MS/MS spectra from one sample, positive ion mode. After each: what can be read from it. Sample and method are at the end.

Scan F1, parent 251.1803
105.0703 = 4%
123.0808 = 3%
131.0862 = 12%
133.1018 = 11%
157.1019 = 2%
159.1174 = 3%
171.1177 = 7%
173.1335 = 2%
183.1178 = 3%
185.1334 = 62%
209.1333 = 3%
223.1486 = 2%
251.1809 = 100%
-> Ion formula C19H23+; adduct and structure open. (p = 0.91). RT = 6.8 min.
Annotated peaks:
  m/z 105.0703 C8H9+
  m/z 131.0862 C10H11+
  m/z 133.1018 C10H13+
  m/z 159.1174 C12H15+ (C7H8 lost)
  m/z 171.1177 C13H15+ (C6H8 lost)
  m/z 183.1178 C14H15+ (C5H8 lost)
  m/z 185.1334 C14H17+ (C5H6 lost)
  m/z 209.1333 C16H17+ (C3H6 lost)
  m/z 251.1809 C19H23+ (precursor)

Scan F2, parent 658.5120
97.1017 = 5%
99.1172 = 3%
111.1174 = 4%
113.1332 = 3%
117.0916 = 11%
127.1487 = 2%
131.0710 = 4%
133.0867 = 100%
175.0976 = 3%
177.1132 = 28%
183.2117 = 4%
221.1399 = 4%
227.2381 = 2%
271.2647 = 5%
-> Likely formula C33H68O11 ([M+NH4]+, ion C33H72NO11+). Class: Organooxygen compounds. (p = 0.97). RT = 7.7 min.
Structure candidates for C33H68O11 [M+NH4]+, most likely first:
  0.24 CC(C)CCCCCCCCCCOCCOCCOCCOCCOCCOCCOCCOCCOCCOCCO
  0.20 C13-Alcohol-10-ethoxylate, CCCCCCCCCCCCCOCCOCCOCCOCCOCCOCCOCCOCCOCCOCCO
  0.56 something else
Annotated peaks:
  m/z 97.1017 C7H13+
  m/z 111.1174 C8H15+
  m/z 117.0916 C6H13O2+
  m/z 131.0710 C6H11O3+
  m/z 133.0867 C6H13O3+
  m/z 177.1132 C8H17O4+
  m/z 221.1399 C10H21O5+
  m/z 271.2647 C17H35O2+

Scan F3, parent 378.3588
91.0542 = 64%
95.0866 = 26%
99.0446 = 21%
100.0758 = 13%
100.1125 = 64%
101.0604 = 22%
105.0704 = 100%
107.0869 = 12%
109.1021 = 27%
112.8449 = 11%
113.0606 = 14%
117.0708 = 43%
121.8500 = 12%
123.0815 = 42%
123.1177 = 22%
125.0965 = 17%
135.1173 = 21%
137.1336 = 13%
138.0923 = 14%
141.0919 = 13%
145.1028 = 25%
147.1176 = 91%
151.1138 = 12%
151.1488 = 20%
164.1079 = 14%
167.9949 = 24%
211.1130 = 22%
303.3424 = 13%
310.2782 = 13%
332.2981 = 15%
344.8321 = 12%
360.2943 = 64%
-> Ion formula C21H48NO4+; adduct and structure open. Another ion of the same compound would help confirm this. (p = 0.94). RT = 7.0 min.
Annotated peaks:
  m/z 91.0542 C7H7+
  m/z 95.0866 C7H11+
  m/z 99.0446 C5H7O2+
  m/z 101.0604 C5H9O2+
  m/z 105.0704 C8H9+
  m/z 107.0869 C8H11+
  m/z 109.1021 C8H13+
  m/z 113.0606 C6H9O2+
  m/z 123.0815 C8H11O+
  m/z 123.1177 C9H15+
  m/z 125.0965 C8H13O+
  m/z 135.1173 C10H15+
  m/z 137.1336 C10H17+
  m/z 141.0919 C8H13O2+
  m/z 147.1176 C11H15+
  m/z 151.1488 C11H19+

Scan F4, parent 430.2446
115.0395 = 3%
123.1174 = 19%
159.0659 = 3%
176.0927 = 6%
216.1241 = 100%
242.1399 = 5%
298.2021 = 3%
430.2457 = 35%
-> Ion formula C21H36NO8+; adduct and structure open. Class: Carboxylic acids and derivatives. (p = 0.94). RT = 3.9 min.
Annotated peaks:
  m/z 123.1174 C9H15+
  m/z 176.0927 C7H14NO4+
  m/z 216.1241 C10H18NO4+
  m/z 242.1399 C12H20NO4+
  m/z 430.2457 C21H36NO8+ (precursor)

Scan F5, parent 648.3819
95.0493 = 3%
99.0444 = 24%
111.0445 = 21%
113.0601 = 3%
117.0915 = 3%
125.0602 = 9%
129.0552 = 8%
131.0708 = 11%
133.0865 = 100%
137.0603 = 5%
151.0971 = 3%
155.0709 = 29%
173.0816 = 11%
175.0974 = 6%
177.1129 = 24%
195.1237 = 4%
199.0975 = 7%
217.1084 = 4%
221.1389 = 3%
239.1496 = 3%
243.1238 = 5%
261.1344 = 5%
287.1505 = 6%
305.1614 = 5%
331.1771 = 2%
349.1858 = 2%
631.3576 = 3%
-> Likely formula C28H54O15 ([M+NH4]+, ion C28H58NO15+). (p = 0.78). RT = 2.4 min.
Annotated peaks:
  m/z 99.0444 C5H7O2+
  m/z 111.0445 C6H7O2+
  m/z 125.0602 C7H9O2+
  m/z 129.0552 C6H9O3+
  m/z 131.0708 C6H11O3+
  m/z 133.0865 C6H13O3+
  m/z 137.0603 C8H9O2+
  m/z 155.0709 C8H11O3+
  m/z 173.0816 C8H13O4+
  m/z 175.0974 C8H15O4+
  m/z 177.1129 C8H17O4+
  m/z 195.1237 C8H19O5+
  m/z 199.0975 C10H15O4+
  m/z 217.1084 C10H17O5+
  m/z 243.1238 C12H19O5+
  m/z 261.1344 C12H21O6+
  m/z 287.1505 C14H23O6+
  m/z 305.1614 C14H25O7+

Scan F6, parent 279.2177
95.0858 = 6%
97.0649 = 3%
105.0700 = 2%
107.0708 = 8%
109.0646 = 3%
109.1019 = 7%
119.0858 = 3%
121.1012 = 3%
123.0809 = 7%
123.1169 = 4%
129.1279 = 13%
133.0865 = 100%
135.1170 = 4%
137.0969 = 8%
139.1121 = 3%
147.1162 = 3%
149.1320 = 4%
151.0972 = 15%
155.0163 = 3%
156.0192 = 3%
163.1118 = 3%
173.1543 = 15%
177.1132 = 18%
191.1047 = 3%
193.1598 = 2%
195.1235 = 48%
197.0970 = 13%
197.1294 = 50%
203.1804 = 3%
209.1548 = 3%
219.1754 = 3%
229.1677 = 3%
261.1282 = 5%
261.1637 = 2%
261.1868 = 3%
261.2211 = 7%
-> Likely formula C14H30O5 ([M+H]+, ion C14H31O5+). Class: Organooxygen compounds. (p = 0.97). RT = 3.8 min.
Structure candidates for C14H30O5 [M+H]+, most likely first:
  0.09 2-[2-[2-(2-hexoxyethoxy)ethoxy]ethoxy]ethanol, CCCCCCOCCOCCOCCOCCO (in silico)
  0.05 2-[2-[2-[2-(3-methylpentoxy)ethoxy]ethoxy]ethoxy]ethanol, CCC(C)CCOCCOCCOCCOCCO
  0.03 2-[2-[2-[2-(4-methylpentoxy)ethoxy]ethoxy]ethoxy]ethanol, CC(C)CCCOCCOCCOCCOCCO
  0.83 something else
Annotated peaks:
  m/z 95.0858 C7H11+
  m/z 107.0708 C4H11O3+
  m/z 109.1019 C8H13+
  m/z 123.0809 C8H11O+
  m/z 123.1169 C9H15+
  m/z 129.1279 C8H17O+
  m/z 133.0865 C6H13O3+
  m/z 137.0969 C9H13O+
  m/z 151.0972 C6H15O4+
  m/z 173.1543 C10H21O2+
  m/z 177.1132 C8H17O4+
  m/z 195.1235 C8H19O5+ (C6H12 lost)

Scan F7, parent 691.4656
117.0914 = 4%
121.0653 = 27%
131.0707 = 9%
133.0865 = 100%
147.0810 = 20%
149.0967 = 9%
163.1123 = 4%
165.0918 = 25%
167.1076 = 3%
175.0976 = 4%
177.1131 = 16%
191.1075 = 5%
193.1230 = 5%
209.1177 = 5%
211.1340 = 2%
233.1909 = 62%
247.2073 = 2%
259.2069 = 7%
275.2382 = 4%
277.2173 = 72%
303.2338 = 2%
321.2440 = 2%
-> Ion formula C36H67O12+; adduct and structure open. (p = 0.92). RT = 5.7 min.
Annotated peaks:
  m/z 121.0653 C8H9O+
  m/z 131.0707 C6H11O3+
  m/z 133.0865 C6H13O3+
  m/z 147.0810 C10H11O+
  m/z 149.0967 C10H13O+
  m/z 163.1123 C11H15O+
  m/z 165.0918 C10H13O2+
  m/z 175.0976 C8H15O4+
  m/z 177.1131 C8H17O4+
  m/z 191.1075 C12H15O2+
  m/z 193.1230 C12H17O2+
  m/z 209.1177 C12H17O3+
  m/z 233.1909 C16H25O+
  m/z 259.2069 C18H27O+
  m/z 275.2382 C19H31O+
  m/z 277.2173 C18H29O2+

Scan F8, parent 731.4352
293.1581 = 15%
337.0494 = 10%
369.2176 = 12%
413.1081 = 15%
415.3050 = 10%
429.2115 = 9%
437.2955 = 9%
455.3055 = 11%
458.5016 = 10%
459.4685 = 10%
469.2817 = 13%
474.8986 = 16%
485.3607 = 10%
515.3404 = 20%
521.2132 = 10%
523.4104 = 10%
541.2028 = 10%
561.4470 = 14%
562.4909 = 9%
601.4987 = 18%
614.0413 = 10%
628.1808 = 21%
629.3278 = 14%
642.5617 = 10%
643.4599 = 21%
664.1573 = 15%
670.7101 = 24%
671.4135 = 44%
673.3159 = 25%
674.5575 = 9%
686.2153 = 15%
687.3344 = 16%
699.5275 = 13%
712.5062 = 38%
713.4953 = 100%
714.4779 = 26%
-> Unknown. RT = 4.7 min

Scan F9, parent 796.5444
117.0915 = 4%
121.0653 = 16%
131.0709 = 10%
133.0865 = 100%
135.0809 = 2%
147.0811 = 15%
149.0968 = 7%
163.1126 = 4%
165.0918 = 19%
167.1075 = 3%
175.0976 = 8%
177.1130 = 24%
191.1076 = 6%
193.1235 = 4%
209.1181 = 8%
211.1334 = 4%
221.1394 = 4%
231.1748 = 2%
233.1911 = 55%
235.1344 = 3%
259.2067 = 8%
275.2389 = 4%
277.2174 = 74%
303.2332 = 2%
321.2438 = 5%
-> Likely formula C40H74O14 ([M+NH4]+, ion C40H78NO14+). (p = 0.92). RT = 5.7 min.
Structure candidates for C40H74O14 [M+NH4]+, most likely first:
  0.46 Triton X-100.13, CC(C)(C)CC(C)(C)c1ccc(OCCOCCOCCOCCOCCOCCOCCOCCOCCOCCOCCOCCOCCO)cc1
  0.13 CCCCCCCCc1ccc(OCCOCCOCCOCCOCCOCCOCCOCCOCCOCCOCCOCCOCCO)cc1
  0.41 something else
Annotated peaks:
  m/z 121.0653 C8H9O+
  m/z 131.0709 C6H11O3+
  m/z 133.0865 C6H13O3+
  m/z 147.0811 C10H11O+
  m/z 149.0968 C10H13O+
  m/z 163.1126 C11H15O+
  m/z 165.0918 C10H13O2+
  m/z 175.0976 C8H15O4+
  m/z 177.1130 C8H17O4+
  m/z 191.1076 C12H15O2+
  m/z 209.1181 C12H17O3+
  m/z 233.1911 C16H25O+
  m/z 259.2067 C18H27O+
  m/z 275.2389 C19H31O+
  m/z 277.2174 C18H29O2+
  m/z 321.2438 C20H33O3+

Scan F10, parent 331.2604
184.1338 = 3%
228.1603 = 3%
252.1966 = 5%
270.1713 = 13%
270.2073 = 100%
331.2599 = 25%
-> Ion C17H35N2O4+; neutral C17H34N2O4, RDBE 2; structure open. RT = 2.3 min.
Annotated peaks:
  m/z 252.1966 C15H26NO2+ (C2H9NO2 lost)
  m/z 270.2073 C15H28NO3+ (C2H7NO lost)
  m/z 331.2599 C17H35N2O4+ (precursor)

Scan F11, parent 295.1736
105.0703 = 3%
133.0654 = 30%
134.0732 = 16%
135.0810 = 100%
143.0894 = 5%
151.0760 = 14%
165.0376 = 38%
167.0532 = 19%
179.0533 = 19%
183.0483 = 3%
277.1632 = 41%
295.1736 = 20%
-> Best ion formula, uncertain: C17H27O2S+. (p = 0.79). RT = 7.2 min.
Annotated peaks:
  m/z 133.0654 C9H9O+
  m/z 134.0732 C9H10O+•
  m/z 135.0810 C9H11O+
  m/z 143.0894 C8H15S+
  m/z 151.0760 C9H11O2+
  m/z 165.0376 C9H9OS+
  m/z 167.0532 C9H11OS+
  m/z 179.0533 C10H11OS+
  m/z 277.1632 C17H25OS+ (H2O lost)
  m/z 295.1736 C17H27O2S+ (precursor)

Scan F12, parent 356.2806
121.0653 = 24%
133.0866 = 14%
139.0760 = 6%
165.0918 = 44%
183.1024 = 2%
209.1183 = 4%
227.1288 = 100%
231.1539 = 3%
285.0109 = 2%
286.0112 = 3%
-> Ion formula C20H38NO4+; adduct and structure open. Class: Benzene and substituted derivatives. (p = 1.00). RT = 6.5 min.
Annotated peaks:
  m/z 121.0653 C8H9O+
  m/z 139.0760 C8H11O2+
  m/z 165.0918 C10H13O2+
  m/z 227.1288 C12H19O4+

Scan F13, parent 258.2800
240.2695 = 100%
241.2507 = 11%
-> Ion formula C16H36NO+; adduct and structure open. (p = 0.98). RT = 7.6 min.
Structure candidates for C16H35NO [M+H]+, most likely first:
  0.17 16-aminohexadecan-1-ol, NCCCCCCCCCCCCCCCCO
  0.07 1-aminohexadecan-2-ol, CCCCCCCCCCCCCCC(O)CN
  0.76 something else
Annotated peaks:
  m/z 240.2695 C16H34N+ (H2O lost)

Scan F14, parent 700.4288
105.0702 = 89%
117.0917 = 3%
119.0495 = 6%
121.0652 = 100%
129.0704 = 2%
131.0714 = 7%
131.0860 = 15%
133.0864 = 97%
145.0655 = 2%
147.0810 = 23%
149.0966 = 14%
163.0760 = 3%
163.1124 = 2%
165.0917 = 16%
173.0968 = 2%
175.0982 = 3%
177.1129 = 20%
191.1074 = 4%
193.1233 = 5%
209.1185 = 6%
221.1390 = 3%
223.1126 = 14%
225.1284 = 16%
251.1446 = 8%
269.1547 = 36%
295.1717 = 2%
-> Likely formula C36H58O12 ([M+NH4]+, ion C36H62NO12+). (p = 0.93). RT = 3.9 min.
Annotated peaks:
  m/z 105.0702 C8H9+
  m/z 119.0495 C8H7O+
  m/z 121.0652 C8H9O+
  m/z 131.0714 C6H11O3+
  m/z 131.0860 C10H11+
  m/z 133.0864 C6H13O3+
  m/z 147.0810 C10H11O+
  m/z 149.0966 C10H13O+
  m/z 165.0917 C10H13O2+
  m/z 177.1129 C8H17O4+
  m/z 191.1074 C12H15O2+
  m/z 193.1233 C12H17O2+
  m/z 209.1185 C12H17O3+
  m/z 223.1126 C16H15O+
  m/z 225.1284 C16H17O+
  m/z 251.1446 C18H19O+
  m/z 269.1547 C18H21O2+

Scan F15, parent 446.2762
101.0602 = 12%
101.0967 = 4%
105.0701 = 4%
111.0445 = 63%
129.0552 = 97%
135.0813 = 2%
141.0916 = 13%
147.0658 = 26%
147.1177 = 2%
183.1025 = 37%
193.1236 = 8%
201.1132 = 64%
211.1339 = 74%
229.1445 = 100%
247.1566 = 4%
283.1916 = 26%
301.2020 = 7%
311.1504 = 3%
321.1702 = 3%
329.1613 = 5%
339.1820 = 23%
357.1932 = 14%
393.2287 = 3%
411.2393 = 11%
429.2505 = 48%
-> Likely formula C22H36O8 ([M+NH4]+, ion C22H40NO8+). (p = 0.89). RT = 4.1 min.
Structure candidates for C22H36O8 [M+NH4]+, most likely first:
  0.09 O=C1CCCCC(=O)OCCCCOC(=O)CCCCC(=O)OCCCCCCO1 (in silico)
  0.04 CC1(C)COC(=O)CCCCC(=O)OCC(C)(C)COC(=O)CCCCC(=O)OC1
  0.03 O=C1CCCCCCC(=O)OCCCCOC(=O)CCCCC(=O)OCCCCO1 (in silico)
  0.84 something else
Annotated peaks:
  m/z 101.0602 C5H9O2+
  m/z 105.0701 C8H9+
  m/z 111.0445 C6H7O2+
  m/z 129.0552 C6H9O3+
  m/z 141.0916 C8H13O2+
  m/z 147.0658 C6H11O4+
  m/z 183.1025 C10H15O3+
  m/z 193.1236 C12H17O2+
  m/z 201.1132 C10H17O4+
  m/z 211.1339 C12H19O3+
  m/z 229.1445 C12H21O4+
  m/z 283.1916 C16H27O4+
  m/z 301.2020 C16H29O5+
  m/z 329.1613 C16H25O7+
  m/z 357.1932 C18H29O7+ (C4H11NO lost)
  m/z 411.2393 C22H35O7+ (H2O + NH3 lost)
  m/z 429.2505 C22H37O8+ (NH3 lost)

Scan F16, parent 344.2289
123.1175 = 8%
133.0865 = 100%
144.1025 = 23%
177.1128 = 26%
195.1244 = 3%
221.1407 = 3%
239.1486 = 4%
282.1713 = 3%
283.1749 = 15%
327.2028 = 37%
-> Ion formula C14H34NO8+; adduct and structure open. Class: Organooxygen compounds. (p = 1.00). RT = 2.5 min.
Annotated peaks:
  m/z 123.1175 C9H15+
  m/z 133.0865 C6H13O3+
  m/z 177.1128 C8H17O4+
  m/z 327.2028 C14H31O8+ (NH3 lost)

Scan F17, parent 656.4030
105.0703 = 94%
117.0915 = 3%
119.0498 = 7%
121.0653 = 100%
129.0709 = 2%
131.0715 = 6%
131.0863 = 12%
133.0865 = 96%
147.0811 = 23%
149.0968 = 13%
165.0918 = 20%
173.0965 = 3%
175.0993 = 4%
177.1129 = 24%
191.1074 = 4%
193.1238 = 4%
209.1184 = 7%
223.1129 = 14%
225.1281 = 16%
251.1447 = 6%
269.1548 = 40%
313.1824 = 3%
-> Likely formula C34H54O11 ([M+NH4]+, ion C34H58NO11+). (p = 0.94). RT = 4.0 min.
Structure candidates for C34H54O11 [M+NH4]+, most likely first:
  0.08 CC(c1ccccc1)c1ccc(OCCOCCOCCOCCOCCOCCOCCOCCOCCOCCO)cc1 (in silico)
  0.03 CC(c1ccccc1)c1ccccc1OCCOCCOCCOCCOCCOCCOCCOCCOCCOCCO (in silico)
  0.89 something else
Annotated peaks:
  m/z 105.0703 C8H9+
  m/z 119.0498 C8H7O+
  m/z 121.0653 C8H9O+
  m/z 131.0715 C6H11O3+
  m/z 131.0863 C10H11+
  m/z 133.0865 C6H13O3+
  m/z 147.0811 C10H11O+
  m/z 149.0968 C10H13O+
  m/z 165.0918 C10H13O2+
  m/z 177.1129 C8H17O4+
  m/z 193.1238 C12H17O2+
  m/z 209.1184 C12H17O3+
  m/z 223.1129 C16H15O+
  m/z 225.1281 C16H17O+
  m/z 251.1447 C18H19O+
  m/z 269.1548 C18H21O2+

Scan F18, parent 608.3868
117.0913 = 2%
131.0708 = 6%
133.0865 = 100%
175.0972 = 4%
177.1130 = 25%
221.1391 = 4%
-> Best structure, with high confidence: HO-PEG13-OH, OCCOCCOCCOCCOCCOCCOCCOCCOCCOCCOCCOCCOCCO (C26H54O14, [M+NH4]+). Class: Organooxygen compounds. (p = 0.93). RT = 2.5 min.
Structure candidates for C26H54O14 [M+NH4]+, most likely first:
  0.93 HO-PEG13-OH, OCCOCCOCCOCCOCCOCCOCCOCCOCCOCCOCCOCCOCCO
  0.07 something else
Annotated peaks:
  m/z 131.0708 C6H11O3+
  m/z 133.0865 C6H13O3+ from *CCOCCOCCO
  m/z 175.0972 C8H15O4+
  m/z 177.1130 C8H17O4+ from *CCOCCOCCOCCO

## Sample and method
Organism or sample type: Homo sapiens
Mass spectrometer: LTQ Orbitrap Velos
Preparation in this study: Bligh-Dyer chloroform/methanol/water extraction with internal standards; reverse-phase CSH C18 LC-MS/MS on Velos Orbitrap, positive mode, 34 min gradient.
Strain: HEK293T-ACE2
Treatment: SARS-CoV-2 infection (USA-WA1/2020)
Material: cells
Time: 24 h
Dataset: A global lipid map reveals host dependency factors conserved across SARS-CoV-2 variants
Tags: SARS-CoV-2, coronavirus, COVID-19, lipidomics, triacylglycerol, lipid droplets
